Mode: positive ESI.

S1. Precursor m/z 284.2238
79.0546	73	C6H7+
81.0696	100	C6H9+
91.0549	53	C7H7+
93.0687	18	C7H9+
95.0494	18	C6H7O+
95.0846	27	C7H11+
107.0894	18
109.1012	17	C8H13+
119.0855	29	C9H11+
121.1006	32	C9H13+
135.1159	25	C10H15+
139.1117	16	C9H15O+
249.1871	43	C16H25O2+ (H2O + NH3 lost)
266.2126	24	C16H28NO2+ (H2O lost)
The ion is C16H30NO3+. RT 3.2 min.

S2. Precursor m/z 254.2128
79.0541	64	C6H7+
81.0701	74	C6H9+
82.0664	48	C5H8N+
83.0851	77	C6H11+
93.0712	74	C7H9+
95.0865	51	C7H11+
105.0440	27
107.0852	32	C8H11+
121.1031	30	C9H13+
135.1205	34
208.2091	30
226.2220	26
236.2003	27	C15H26NO+ (H2O lost)
254.2126	100	precursor
The ion is C15H28NO2+. RT 3.2 min.

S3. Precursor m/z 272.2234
79.0542	51	C6H7+
81.0702	56	C6H9+
83.0855	68	C6H11+
86.0604	20	C4H8NO+
93.0697	63	C7H9+
95.0857	62	C7H11+
97.0645	19	C6H9O+
97.1009	25	C7H13+
107.0854	20	C8H11+
121.1009	43	C9H13+
135.1176	25	C10H15+
208.2089	29
254.2123	100	C15H28NO2+ (H2O lost)
254.2507	25
C15H30NO3+; most likely C15H29NO3 as [M+H]+. No structure assigned. RT 3.2 min.
Candidates for C15H29NO3 [M+H]+, with the chance of each: 0.16 15-amino-15-oxopentadecanoic acid, NC(=O)CCCCCCCCCCCCCC(=O)O (in silico); 0.84 not listed

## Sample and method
Species: Mus musculus
Instrument: maXis
Study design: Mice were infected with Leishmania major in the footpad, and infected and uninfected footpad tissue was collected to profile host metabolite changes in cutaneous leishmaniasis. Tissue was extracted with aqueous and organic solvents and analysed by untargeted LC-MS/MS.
This injection: material: footpad tissue
Title: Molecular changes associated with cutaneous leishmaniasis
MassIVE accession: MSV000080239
